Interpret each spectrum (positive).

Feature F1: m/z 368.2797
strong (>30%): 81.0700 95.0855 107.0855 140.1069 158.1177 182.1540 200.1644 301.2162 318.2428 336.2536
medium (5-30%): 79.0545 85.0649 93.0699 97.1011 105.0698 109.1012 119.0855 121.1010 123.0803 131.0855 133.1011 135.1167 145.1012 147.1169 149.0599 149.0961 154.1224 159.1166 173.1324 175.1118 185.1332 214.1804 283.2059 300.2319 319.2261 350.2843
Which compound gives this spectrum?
The ion is C21H38NO4+. Confidence 0.97. It comes off at 9.7 min.
Peak formulas, by exact mass: 79.0545 C6H7+; 81.0700 C6H9+; 85.0649 C5H9O+; 93.0699 C7H9+; 95.0855 C7H11+; 97.1011 C7H13+; 105.0698 C8H9+; 107.0855 C8H11+; 109.1012 C8H13+; 119.0855 C9H11+; 123.0803 C8H11O+; 131.0855 C10H11+; 133.1011 C10H13+; 135.1167 C10H15+; 140.1069 C8H14NO+; 145.1012 C11H13+; 147.1169 C11H15+; 149.0599 C9H9O2+; 149.0961 C10H13O+; 154.1224 C9H16NO+; 158.1177 C8H16NO2+; 159.1166 C12H15+; 173.1324 C13H17+ loss of C8H21NO4; 175.1118 C12H15O+ loss of C9H23NO3; 182.1540 C11H20NO+ loss of C10H18O3; 185.1332 C14H17+ loss of C7H21NO4; 200.1644 C11H22NO2+ loss of C10H16O2; 214.1804 C12H24NO2+ loss of C9H14O2; 283.2059 C20H27O+ loss of CH11NO3; 300.2319 C20H30NO+ loss of CH8O3; 301.2162 C20H29O2+ loss of CH9NO2; 318.2428 C20H32NO2+ loss of CH6O2; 319.2261 C20H31O3+ loss of CH7NO; 336.2536 C20H34NO3+ loss of CH4O

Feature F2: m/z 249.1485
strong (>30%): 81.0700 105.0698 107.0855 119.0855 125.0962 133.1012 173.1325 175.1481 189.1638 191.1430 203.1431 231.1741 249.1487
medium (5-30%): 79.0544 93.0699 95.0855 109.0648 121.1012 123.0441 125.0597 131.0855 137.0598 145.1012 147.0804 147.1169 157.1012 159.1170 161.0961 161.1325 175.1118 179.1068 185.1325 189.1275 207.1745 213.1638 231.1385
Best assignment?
Ion C15H21O3+, likely [M+H]+ of C15H20O3; structure open. Confidence 0.90. It comes off at 9.7 min.
Peak formulas, by exact mass: 79.0544 C6H7+ loss of C9H14O3; 81.0700 C6H9+ loss of C9H12O3; 93.0699 C7H9+ loss of C8H12O3; 95.0855 C7H11+ loss of C8H10O3; 105.0698 C8H9+ loss of C7H12O3; 107.0855 C8H11+ loss of C7H10O3; 109.0648 C7H9O+ loss of C8H12O2; 119.0855 C9H11+ loss of C6H10O3; 123.0441 C7H7O2+ loss of C8H14O; 125.0597 C7H9O2+ loss of C8H12O; 125.0962 C8H13O+ loss of C7H8O2; 131.0855 C10H11+ loss of C5H10O3; 133.1012 C10H13+ loss of C5H8O3; 137.0598 C8H9O2+ loss of C7H12O; 145.1012 C11H13+ loss of C4H8O3; 147.0804 C10H11O+ loss of C5H10O2; 147.1169 C11H15+ loss of C4H6O3; 157.1012 C12H13+ loss of C3H8O3; 159.1170 C12H15+ loss of C3H6O3; 161.0961 C11H13O+ loss of C4H8O2; 161.1325 C12H17+ loss of C3H4O3; 173.1325 C13H17+ loss of C2H4O3; 175.1118 C12H15O+ loss of C3H6O2; 175.1481 C13H19+ loss of C2H2O3; 179.1068 C11H15O2+ loss of C4H6O; 185.1325 C14H17+ loss of CH2O2 + H2O; 189.1275 C13H17O+ loss of C2H4O2; 191.1430 C13H19O+ loss of C2H2O2; 203.1431 C14H19O+ loss of CH2O2; 231.1385 C15H19O2+ loss of H2O; 249.1487 C15H21O3+ precursor

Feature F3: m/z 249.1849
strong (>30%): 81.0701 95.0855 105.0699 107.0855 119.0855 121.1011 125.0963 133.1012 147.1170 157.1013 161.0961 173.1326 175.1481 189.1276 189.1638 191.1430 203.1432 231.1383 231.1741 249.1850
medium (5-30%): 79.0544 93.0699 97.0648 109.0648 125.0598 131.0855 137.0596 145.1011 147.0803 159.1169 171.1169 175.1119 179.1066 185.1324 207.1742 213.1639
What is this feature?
The ion is C16H25O2+. Confidence 1.00. It comes off at 9.7 min.
Peak formulas, by exact mass: 79.0544 C6H7+ loss of C10H18O2; 81.0701 C6H9+ loss of C10H16O2; 93.0699 C7H9+ loss of C9H16O2; 95.0855 C7H11+ loss of C9H14O2; 97.0648 C6H9O+ loss of C10H16O; 105.0699 C8H9+ loss of C8H16O2; 107.0855 C8H11+ loss of C8H14O2; 109.0648 C7H9O+ loss of C9H16O; 119.0855 C9H11+ loss of C7H14O2; 125.0598 C7H9O2+ loss of C9H16; 125.0963 C8H13O+ loss of C8H12O; 131.0855 C10H11+ loss of C6H14O2; 133.1012 C10H13+ loss of C6H12O2; 137.0596 C8H9O2+ loss of C8H16; 145.1011 C11H13+ loss of C5H12O2; 147.0803 C10H11O+ loss of C6H14O; 147.1170 C11H15+ loss of C5H10O2; 159.1169 C12H15+ loss of C4H10O2; 161.0961 C11H13O+ loss of C5H12O; 171.1169 C13H15+ loss of C3H10O2; 173.1326 C13H17+ loss of C3H8O2; 175.1119 C12H15O+ loss of C4H10O; 175.1481 C13H19+ loss of C3H6O2; 179.1066 C11H15O2+ loss of C5H10; 185.1324 C14H17+ loss of C2H8O2; 189.1276 C13H17O+ loss of C3H8O; 189.1638 C14H21+ loss of C2H4O2; 191.1430 C13H19O+ loss of C3H6O; 203.1432 C14H19O+ loss of C2H6O; 207.1742 C14H23O+ loss of C2H2O; 213.1639 C16H21+ loss of 2 H2O; 231.1741 C16H23O+ loss of H2O; 249.1850 C16H25O2+ precursor

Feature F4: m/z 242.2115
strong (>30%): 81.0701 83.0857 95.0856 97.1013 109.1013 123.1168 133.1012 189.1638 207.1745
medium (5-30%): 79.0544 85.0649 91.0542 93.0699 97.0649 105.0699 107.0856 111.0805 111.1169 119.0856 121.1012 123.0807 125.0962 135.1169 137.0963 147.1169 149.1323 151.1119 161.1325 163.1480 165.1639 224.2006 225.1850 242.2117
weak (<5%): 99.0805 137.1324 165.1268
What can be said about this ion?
The ion is C14H28NO2+. Confidence 1.00. It comes off at 9.9 min.
Peak formulas, by exact mass: 79.0544 C6H7+ loss of C8H21NO2; 81.0701 C6H9+ loss of C8H19NO2; 83.0857 C6H11+ loss of C8H17NO2; 85.0649 C5H9O+ loss of C9H19NO; 91.0542 C7H7+ loss of C7H21NO2; 93.0699 C7H9+ loss of C7H19NO2; 95.0856 C7H11+ loss of C7H17NO2; 97.0649 C6H9O+ loss of C8H19NO; 97.1013 C7H13+ loss of C7H15NO2; 99.0805 C6H11O+ loss of C8H17NO; 105.0699 C8H9+ loss of C6H19NO2; 107.0856 C8H11+ loss of C6H17NO2; 109.1013 C8H13+ loss of C6H15NO2; 111.0805 C7H11O+ loss of C7H17NO; 111.1169 C8H15+ loss of C6H13NO2; 119.0856 C9H11+ loss of C5H17NO2; 123.0807 C8H11O+ loss of C6H17NO; 123.1168 C9H15+ loss of C5H13NO2; 125.0962 C8H13O+ loss of C6H15NO; 133.1012 C10H13+ loss of C4H15NO2; 137.1324 C10H17+ loss of C4H11NO2; 147.1169 C11H15+ loss of C3H13NO2; 149.1323 C11H17+ loss of C3H11NO2; 161.1325 C12H17+ loss of C2H11NO2; 163.1480 C12H19+ loss of C2H9NO2; 165.1268 C11H17O+ loss of C3H11NO; 165.1639 C12H21+ loss of C2H7NO2; 189.1638 C14H21+ loss of 2 H2O + NH3; 207.1745 C14H23O+ loss of H2O + NH3; 224.2006 C14H26NO+ loss of H2O; 225.1850 C14H25O2+ loss of NH3; 242.2117 C14H28NO2+ precursor

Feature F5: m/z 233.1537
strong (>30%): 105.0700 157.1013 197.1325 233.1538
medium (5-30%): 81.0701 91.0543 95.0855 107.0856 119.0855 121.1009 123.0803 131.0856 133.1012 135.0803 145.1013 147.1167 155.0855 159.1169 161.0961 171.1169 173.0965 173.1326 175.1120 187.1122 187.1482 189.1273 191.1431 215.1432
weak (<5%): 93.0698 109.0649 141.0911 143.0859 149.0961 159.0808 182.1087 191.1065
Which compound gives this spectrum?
The ion is C15H21O2+. Confidence 1.00. It comes off at 9.9 min.
Peak formulas, by exact mass: 81.0701 C6H9+ loss of C9H12O2; 91.0543 C7H7+ loss of C8H14O2; 93.0698 C7H9+ loss of C8H12O2; 95.0855 C7H11+ loss of C8H10O2; 105.0700 C8H9+ loss of C7H12O2; 107.0856 C8H11+ loss of C7H10O2; 109.0649 C7H9O+ loss of C8H12O; 119.0855 C9H11+ loss of C6H10O2; 123.0803 C8H11O+ loss of C7H10O; 131.0856 C10H11+ loss of C5H10O2; 133.1012 C10H13+ loss of C5H8O2; 135.0803 C9H11O+ loss of C6H10O; 141.0911 C8H13O2+ loss of C7H8; 143.0859 C11H11+ loss of C4H10O2; 145.1013 C11H13+ loss of C4H8O2; 147.1167 C11H15+ loss of C4H6O2; 149.0961 C10H13O+ loss of C5H8O; 155.0855 C12H11+ loss of C3H10O2; 157.1013 C12H13+ loss of C3H8O2; 159.0808 C11H11O+ loss of C4H10O; 159.1169 C12H15+ loss of C3H6O2; 161.0961 C11H13O+ loss of C4H8O; 171.1169 C13H15+ loss of C2H6O2; 173.0965 C12H13O+ loss of C3H8O; 173.1326 C13H17+ loss of C2H4O2; 175.1120 C12H15O+ loss of C3H6O; 187.1122 C13H15O+ loss of C2H6O; 187.1482 C14H19+ loss of CH2O2; 189.1273 C13H17O+ loss of C2H4O; 191.1065 C12H15O2+ loss of C3H6; 191.1431 C13H19O+ loss of C2H2O; 197.1325 C15H17+ loss of 2 H2O; 215.1432 C15H19O+ loss of H2O; 233.1538 C15H21O2+ precursor

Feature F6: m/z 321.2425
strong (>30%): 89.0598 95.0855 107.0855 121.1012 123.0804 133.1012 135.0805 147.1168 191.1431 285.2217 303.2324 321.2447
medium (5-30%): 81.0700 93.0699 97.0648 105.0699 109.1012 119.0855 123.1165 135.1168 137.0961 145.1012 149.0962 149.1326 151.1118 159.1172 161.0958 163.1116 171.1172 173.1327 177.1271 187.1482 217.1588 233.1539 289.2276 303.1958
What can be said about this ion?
No annotation. It comes off at 9.9 min.

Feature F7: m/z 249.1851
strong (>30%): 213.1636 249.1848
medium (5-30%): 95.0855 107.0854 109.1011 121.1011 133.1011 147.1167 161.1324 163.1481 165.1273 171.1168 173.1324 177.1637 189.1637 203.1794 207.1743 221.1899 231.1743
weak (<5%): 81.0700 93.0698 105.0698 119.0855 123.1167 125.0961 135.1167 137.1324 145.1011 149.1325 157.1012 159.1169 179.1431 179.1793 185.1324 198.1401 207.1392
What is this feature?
The ion is C16H25O2+. Confidence 1.00. It comes off at 10.0 min.
Peak formulas, by exact mass: 81.0700 C6H9+ loss of C10H16O2; 93.0698 C7H9+ loss of C9H16O2; 95.0855 C7H11+ loss of C9H14O2; 105.0698 C8H9+ loss of C8H16O2; 107.0854 C8H11+ loss of C8H14O2; 109.1011 C8H13+ loss of C8H12O2; 119.0855 C9H11+ loss of C7H14O2; 123.1167 C9H15+ loss of C7H10O2; 133.1011 C10H13+ loss of C6H12O2; 135.1167 C10H15+ loss of C6H10O2; 145.1011 C11H13+ loss of C5H12O2; 147.1167 C11H15+ loss of C5H10O2; 149.1325 C11H17+ loss of C5H8O2; 159.1169 C12H15+ loss of C4H10O2; 161.1324 C12H17+ loss of C4H8O2; 163.1481 C12H19+ loss of C4H6O2; 165.1273 C11H17O+ loss of C5H8O; 171.1168 C13H15+ loss of C3H10O2; 173.1324 C13H17+ loss of C3H8O2; 177.1637 C13H21+ loss of C3H4O2; 179.1431 C12H19O+ loss of C4H6O; 185.1324 C14H17+ loss of C2H8O2; 189.1637 C14H21+ loss of C2H4O2; 203.1794 C15H23+ loss of CH2O2; 207.1743 C14H23O+ loss of C2H2O; 213.1636 C16H21+ loss of 2 H2O; 221.1899 C15H25O+ loss of CO; 231.1743 C16H23O+ loss of H2O; 249.1848 C16H25O2+ precursor

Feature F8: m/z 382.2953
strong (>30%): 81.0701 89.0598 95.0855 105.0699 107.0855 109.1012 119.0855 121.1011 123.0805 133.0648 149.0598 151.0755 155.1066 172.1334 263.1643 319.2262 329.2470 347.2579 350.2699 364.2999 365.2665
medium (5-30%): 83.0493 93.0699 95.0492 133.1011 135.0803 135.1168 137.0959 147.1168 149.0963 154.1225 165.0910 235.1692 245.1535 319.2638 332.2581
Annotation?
The ion is C22H40NO4+. Confidence 1.00. It comes off at 10.0 min.
Peak formulas, by exact mass: 81.0701 C6H9+; 83.0493 C5H7O+; 93.0699 C7H9+; 95.0492 C6H7O+; 95.0855 C7H11+; 105.0699 C8H9+; 107.0855 C8H11+; 109.1012 C8H13+; 119.0855 C9H11+; 123.0805 C8H11O+; 133.0648 C9H9O+; 133.1011 C10H13+; 135.0803 C9H11O+; 135.1168 C10H15+; 137.0959 C9H13O+; 147.1168 C11H15+; 149.0598 C9H9O2+; 149.0963 C10H13O+; 151.0755 C9H11O2+; 154.1225 C9H16NO+; 155.1066 C9H15O2+; 165.0910 C10H13O2+; 172.1334 C9H18NO2+; 235.1692 C15H23O2+ loss of C7H17NO2; 319.2262 C20H31O3+ loss of C2H9NO; 319.2638 C21H35O2+ loss of CH5NO2; 329.2470 C22H33O2+ loss of 2 H2O + NH3; 332.2581 C21H34NO2+ loss of CH6O2; 347.2579 C22H35O3+ loss of H2O + NH3; 350.2699 C21H36NO3+ loss of CH4O

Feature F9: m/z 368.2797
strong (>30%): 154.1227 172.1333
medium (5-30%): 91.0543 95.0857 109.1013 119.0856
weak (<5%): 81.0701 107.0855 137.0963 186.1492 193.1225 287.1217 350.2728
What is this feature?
The ion is C21H38NO4+. Confidence 0.99. It comes off at 10.1 min.
Peak formulas, by exact mass: 81.0701 C6H9+; 91.0543 C7H7+; 95.0857 C7H11+; 107.0855 C8H11+; 109.1013 C8H13+; 119.0856 C9H11+; 137.0963 C9H13O+; 154.1227 C9H16NO+; 172.1333 C9H18NO2+ loss of C12H20O2

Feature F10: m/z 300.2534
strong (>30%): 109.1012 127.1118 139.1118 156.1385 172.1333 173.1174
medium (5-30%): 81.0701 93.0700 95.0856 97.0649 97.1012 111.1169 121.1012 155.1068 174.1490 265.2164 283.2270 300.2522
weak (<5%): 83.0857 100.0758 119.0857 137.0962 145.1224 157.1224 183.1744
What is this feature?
The ion is C17H34NO3+. Confidence 0.97. It comes off at 10.1 min.
Peak formulas, by exact mass: 81.0701 C6H9+; 93.0700 C7H9+; 95.0856 C7H11+; 97.0649 C6H9O+; 97.1012 C7H13+; 109.1012 C8H13+ loss of C9H21NO3; 111.1169 C8H15+ loss of C9H19NO3; 127.1118 C8H15O+ loss of C9H19NO2; 137.0962 C9H13O+ loss of C8H21NO2; 139.1118 C9H15O+ loss of C8H19NO2; 155.1068 C9H15O2+ loss of C8H19NO; 156.1385 C9H18NO+ loss of C8H16O2; 172.1333 C9H18NO2+ loss of C8H16O; 173.1174 C9H17O3+ loss of C8H17N; 174.1490 C9H20NO2+ loss of C8H14O; 265.2164 C17H29O2+ loss of H2O + NH3; 283.2270 C17H31O3+ loss of NH3; 300.2522 C17H34NO3+ precursor

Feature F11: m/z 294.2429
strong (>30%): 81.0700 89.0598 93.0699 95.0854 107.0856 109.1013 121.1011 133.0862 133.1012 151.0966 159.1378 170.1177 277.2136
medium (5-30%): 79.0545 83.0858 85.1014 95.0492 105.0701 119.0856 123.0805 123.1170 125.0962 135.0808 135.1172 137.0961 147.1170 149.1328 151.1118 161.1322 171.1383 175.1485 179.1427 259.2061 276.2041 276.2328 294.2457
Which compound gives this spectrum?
The ion is C18H32NO2+. Confidence 0.91. It comes off at 10.2 min.
Peak formulas, by exact mass: 79.0545 C6H7+; 81.0700 C6H9+; 83.0858 C6H11+; 85.1014 C6H13+; 93.0699 C7H9+; 95.0492 C6H7O+ loss of C12H25NO; 95.0854 C7H11+ loss of C11H21NO2; 105.0701 C8H9+ loss of C10H23NO2; 107.0856 C8H11+ loss of C10H21NO2; 109.1013 C8H13+ loss of C10H19NO2; 119.0856 C9H11+ loss of C9H21NO2; 123.0805 C8H11O+ loss of C10H21NO; 123.1170 C9H15+ loss of C9H17NO2; 125.0962 C8H13O+ loss of C10H19NO; 133.1012 C10H13+ loss of C8H19NO2; 135.0808 C9H11O+ loss of C9H21NO; 135.1172 C10H15+ loss of C8H17NO2; 137.0961 C9H13O+ loss of C9H19NO; 147.1170 C11H15+ loss of C7H17NO2; 149.1328 C11H17+ loss of C7H15NO2; 151.1118 C10H15O+ loss of C8H17NO; 159.1378 C9H19O2+ loss of C9H13N; 161.1322 C12H17+ loss of C6H15NO2; 170.1177 C9H16NO2+ loss of C9H16; 171.1383 C10H19O2+ loss of C8H13N; 175.1485 C13H19+ loss of C5H13NO2; 179.1427 C12H19O+ loss of C6H13NO; 259.2061 C18H27O+ loss of H2O + NH3; 276.2328 C18H30NO+ loss of H2O; 294.2457 C18H32NO2+ precursor

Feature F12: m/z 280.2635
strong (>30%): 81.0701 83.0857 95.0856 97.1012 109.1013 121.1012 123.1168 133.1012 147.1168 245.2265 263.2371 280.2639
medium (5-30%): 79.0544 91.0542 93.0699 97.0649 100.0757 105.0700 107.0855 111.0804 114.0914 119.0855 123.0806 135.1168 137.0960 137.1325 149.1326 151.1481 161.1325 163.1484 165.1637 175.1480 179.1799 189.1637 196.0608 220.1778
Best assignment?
The ion is C18H34NO+. Likely class: Fatty Acyls. Confidence 0.99. It comes off at 10.2 min.
Peak formulas, by exact mass: 79.0544 C6H7+; 81.0701 C6H9+ loss of C12H25NO; 83.0857 C6H11+ loss of C12H23NO; 91.0542 C7H7+ loss of C11H27NO; 93.0699 C7H9+ loss of C11H25NO; 95.0856 C7H11+ loss of C11H23NO; 97.0649 C6H9O+ loss of C12H25N; 97.1012 C7H13+ loss of C11H21NO; 100.0757 C5H10NO+ loss of C13H24; 105.0700 C8H9+ loss of C10H25NO; 107.0855 C8H11+ loss of C10H23NO; 109.1013 C8H13+ loss of C10H21NO; 111.0804 C7H11O+ loss of C11H23N; 114.0914 C6H12NO+ loss of C12H22; 119.0855 C9H11+ loss of C9H23NO; 123.0806 C8H11O+ loss of C10H23N; 123.1168 C9H15+ loss of C9H19NO; 133.1012 C10H13+ loss of C8H21NO; 135.1168 C10H15+ loss of C8H19NO; 137.0960 C9H13O+ loss of C9H21N; 137.1325 C10H17+ loss of C8H17NO; 147.1168 C11H15+ loss of C7H19NO; 149.1326 C11H17+ loss of C7H17NO; 151.1481 C11H19+ loss of C7H15NO; 163.1484 C12H19+ loss of C6H15NO; 165.1637 C12H21+ loss of C6H13NO; 179.1799 C13H23+ loss of C5H11NO; 245.2265 C18H29+ loss of H2O + NH3; 263.2371 C18H31O+ loss of NH3; 280.2639 C18H34NO+ precursor

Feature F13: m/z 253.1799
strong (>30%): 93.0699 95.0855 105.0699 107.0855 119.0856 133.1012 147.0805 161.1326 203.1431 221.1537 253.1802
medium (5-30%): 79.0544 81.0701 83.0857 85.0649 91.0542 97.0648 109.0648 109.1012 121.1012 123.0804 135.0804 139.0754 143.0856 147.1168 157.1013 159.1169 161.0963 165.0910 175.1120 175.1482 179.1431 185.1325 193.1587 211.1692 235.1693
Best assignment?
The ion is C15H25O3+. Confidence 1.00. It comes off at 10.3 min.
Peak formulas, by exact mass: 79.0544 C6H7+ loss of C9H18O3; 81.0701 C6H9+ loss of C9H16O3; 83.0857 C6H11+ loss of C9H14O3; 85.0649 C5H9O+ loss of C10H16O2; 91.0542 C7H7+ loss of C8H18O3; 93.0699 C7H9+ loss of C8H16O3; 95.0855 C7H11+ loss of C8H14O3; 97.0648 C6H9O+ loss of C9H16O2; 105.0699 C8H9+ loss of C7H16O3; 107.0855 C8H11+ loss of C7H14O3; 109.0648 C7H9O+ loss of C8H16O2; 109.1012 C8H13+ loss of C7H12O3; 119.0856 C9H11+ loss of C6H14O3; 123.0804 C8H11O+ loss of C7H14O2; 133.1012 C10H13+ loss of C5H12O3; 135.0804 C9H11O+ loss of C6H14O2; 139.0754 C8H11O2+ loss of C7H14O; 147.1168 C11H15+ loss of C4H10O3; 157.1013 C12H13+ loss of C3H12O3; 159.1169 C12H15+ loss of C3H10O3; 161.1326 C12H17+ loss of C3H8O3; 165.0910 C10H13O2+ loss of C5H12O; 175.1120 C12H15O+ loss of C3H10O2; 175.1482 C13H19+ loss of C2H6O3; 179.1431 C12H19O+ loss of C3H6O2; 185.1325 C14H17+ loss of CH8O3; 193.1587 C13H21O+ loss of C2H4O2; 203.1431 C14H19O+ loss of CH6O2; 211.1692 C13H23O2+ loss of C2H2O; 221.1537 C14H21O2+ loss of CH4O; 235.1693 C15H23O2+ loss of H2O; 253.1802 C15H25O3+ precursor

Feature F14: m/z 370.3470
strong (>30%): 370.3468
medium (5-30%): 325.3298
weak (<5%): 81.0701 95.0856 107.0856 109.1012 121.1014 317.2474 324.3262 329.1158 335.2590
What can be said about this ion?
Unknown. It comes off at 10.3 min.

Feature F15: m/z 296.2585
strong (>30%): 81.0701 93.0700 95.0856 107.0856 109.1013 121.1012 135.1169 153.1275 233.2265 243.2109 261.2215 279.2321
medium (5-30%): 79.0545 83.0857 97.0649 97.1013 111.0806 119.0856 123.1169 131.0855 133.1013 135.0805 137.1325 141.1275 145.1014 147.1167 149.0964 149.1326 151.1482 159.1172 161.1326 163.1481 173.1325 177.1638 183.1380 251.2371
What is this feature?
The ion is C18H34NO2+. Confidence 1.00. It comes off at 10.4 min.
Peak formulas, by exact mass: 79.0545 C6H7+; 81.0701 C6H9+; 83.0857 C6H11+; 93.0700 C7H9+; 95.0856 C7H11+; 97.0649 C6H9O+ loss of C12H25NO; 97.1013 C7H13+ loss of C11H21NO2; 107.0856 C8H11+ loss of C10H23NO2; 109.1013 C8H13+ loss of C10H21NO2; 111.0806 C7H11O+ loss of C11H23NO; 119.0856 C9H11+ loss of C9H23NO2; 123.1169 C9H15+ loss of C9H19NO2; 131.0855 C10H11+ loss of C8H23NO2; 133.1013 C10H13+ loss of C8H21NO2; 135.0805 C9H11O+ loss of C9H23NO; 135.1169 C10H15+ loss of C8H19NO2; 137.1325 C10H17+ loss of C8H17NO2; 141.1275 C9H17O+ loss of C9H17NO; 145.1014 C11H13+ loss of C7H21NO2; 147.1167 C11H15+ loss of C7H19NO2; 149.0964 C10H13O+ loss of C8H21NO; 149.1326 C11H17+ loss of C7H17NO2; 151.1482 C11H19+ loss of C7H15NO2; 153.1275 C10H17O+ loss of C8H17NO; 159.1172 C12H15+ loss of C6H19NO2; 161.1326 C12H17+ loss of C6H17NO2; 163.1481 C12H19+ loss of C6H15NO2; 177.1638 C13H21+ loss of C5H13NO2; 183.1380 C11H19O2+ loss of C7H15N; 233.2265 C17H29+ loss of CH5NO2; 243.2109 C18H27+ loss of 2 H2O + NH3; 251.2371 C17H31O+ loss of CH3NO; 261.2215 C18H29O+ loss of H2O + NH3; 279.2321 C18H31O2+ loss of NH3

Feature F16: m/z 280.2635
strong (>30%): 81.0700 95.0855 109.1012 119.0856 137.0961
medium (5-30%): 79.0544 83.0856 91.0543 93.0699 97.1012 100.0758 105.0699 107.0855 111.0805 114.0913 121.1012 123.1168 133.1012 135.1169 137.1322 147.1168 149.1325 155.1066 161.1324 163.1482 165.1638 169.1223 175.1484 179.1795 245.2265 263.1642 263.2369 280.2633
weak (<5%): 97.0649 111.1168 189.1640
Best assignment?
The ion is C18H34NO+. Likely class: Fatty Acyls. Confidence 1.00. It comes off at 10.5 min.
Peak formulas, by exact mass: 79.0544 C6H7+; 81.0700 C6H9+ loss of C12H25NO; 83.0856 C6H11+ loss of C12H23NO; 91.0543 C7H7+ loss of C11H27NO; 93.0699 C7H9+ loss of C11H25NO; 95.0855 C7H11+ loss of C11H23NO; 97.0649 C6H9O+ loss of C12H25N; 97.1012 C7H13+ loss of C11H21NO; 100.0758 C5H10NO+ loss of C13H24; 105.0699 C8H9+ loss of C10H25NO; 107.0855 C8H11+ loss of C10H23NO; 109.1012 C8H13+ loss of C10H21NO; 111.0805 C7H11O+ loss of C11H23N; 111.1168 C8H15+ loss of C10H19NO; 114.0913 C6H12NO+ loss of C12H22; 119.0856 C9H11+ loss of C9H23NO; 123.1168 C9H15+ loss of C9H19NO; 133.1012 C10H13+ loss of C8H21NO; 135.1169 C10H15+ loss of C8H19NO; 137.0961 C9H13O+ loss of C9H21N; 137.1322 C10H17+ loss of C8H17NO; 147.1168 C11H15+ loss of C7H19NO; 149.1325 C11H17+ loss of C7H17NO; 163.1482 C12H19+ loss of C6H15NO; 165.1638 C12H21+ loss of C6H13NO; 179.1795 C13H23+ loss of C5H11NO; 245.2265 C18H29+ loss of H2O + NH3; 263.2369 C18H31O+ loss of NH3; 280.2633 C18H34NO+ precursor

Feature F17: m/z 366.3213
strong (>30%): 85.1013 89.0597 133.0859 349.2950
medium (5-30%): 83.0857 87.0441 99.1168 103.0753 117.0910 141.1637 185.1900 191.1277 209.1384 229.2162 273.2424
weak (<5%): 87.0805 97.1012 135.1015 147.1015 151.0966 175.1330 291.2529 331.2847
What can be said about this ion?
Ion C19H44NO5+, likely [M+NH4]+ of C19H40O5; structure open. Likely class: Organooxygen compounds. Confidence 0.99. It comes off at 10.7 min.
Peak formulas, by exact mass: 83.0857 C6H11+; 85.1013 C6H13+; 87.0441 C4H7O2+; 97.1012 C7H13+; 99.1168 C7H15+; 103.0753 C5H11O2+; 117.0910 C6H13O2+; 141.1637 C10H21+; 175.1330 C9H19O3+ loss of C10H25NO2; 185.1900 C12H25O+ loss of C7H19NO4; 191.1277 C9H19O4+ loss of C10H25NO; 209.1384 C9H21O5+ loss of C10H23N; 273.2424 C16H33O3+ loss of C3H11NO2; 349.2950 C19H41O5+ loss of NH3

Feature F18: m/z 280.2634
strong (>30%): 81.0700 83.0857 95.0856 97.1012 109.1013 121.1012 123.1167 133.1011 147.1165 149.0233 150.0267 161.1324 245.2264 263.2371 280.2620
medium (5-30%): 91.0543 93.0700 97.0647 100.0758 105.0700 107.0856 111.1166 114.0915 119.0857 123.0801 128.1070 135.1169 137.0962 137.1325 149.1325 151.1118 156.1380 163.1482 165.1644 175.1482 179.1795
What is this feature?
The ion is C18H34NO+. Confidence 0.99. It comes off at 10.8 min.
Peak formulas, by exact mass: 81.0700 C6H9+ loss of C12H25NO; 83.0857 C6H11+ loss of C12H23NO; 91.0543 C7H7+ loss of C11H27NO; 93.0700 C7H9+ loss of C11H25NO; 95.0856 C7H11+ loss of C11H23NO; 97.0647 C6H9O+ loss of C12H25N; 97.1012 C7H13+ loss of C11H21NO; 100.0758 C5H10NO+ loss of C13H24; 105.0700 C8H9+ loss of C10H25NO; 107.0856 C8H11+ loss of C10H23NO; 109.1013 C8H13+ loss of C10H21NO; 111.1166 C8H15+ loss of C10H19NO; 114.0915 C6H12NO+ loss of C12H22; 119.0857 C9H11+ loss of C9H23NO; 123.0801 C8H11O+ loss of C10H23N; 123.1167 C9H15+ loss of C9H19NO; 128.1070 C7H14NO+ loss of C11H20; 133.1011 C10H13+ loss of C8H21NO; 135.1169 C10H15+ loss of C8H19NO; 137.0962 C9H13O+ loss of C9H21N; 137.1325 C10H17+ loss of C8H17NO; 147.1165 C11H15+ loss of C7H19NO; 149.1325 C11H17+ loss of C7H17NO; 151.1118 C10H15O+ loss of C8H19N; 156.1380 C9H18NO+ loss of C9H16; 163.1482 C12H19+ loss of C6H15NO; 165.1644 C12H21+ loss of C6H13NO; 179.1795 C13H23+ loss of C5H11NO; 245.2264 C18H29+ loss of H2O + NH3; 263.2371 C18H31O+ loss of NH3; 280.2620 C18H34NO+ precursor

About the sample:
Source given for the study: environmental samples
MS platform: Q Exactive
Study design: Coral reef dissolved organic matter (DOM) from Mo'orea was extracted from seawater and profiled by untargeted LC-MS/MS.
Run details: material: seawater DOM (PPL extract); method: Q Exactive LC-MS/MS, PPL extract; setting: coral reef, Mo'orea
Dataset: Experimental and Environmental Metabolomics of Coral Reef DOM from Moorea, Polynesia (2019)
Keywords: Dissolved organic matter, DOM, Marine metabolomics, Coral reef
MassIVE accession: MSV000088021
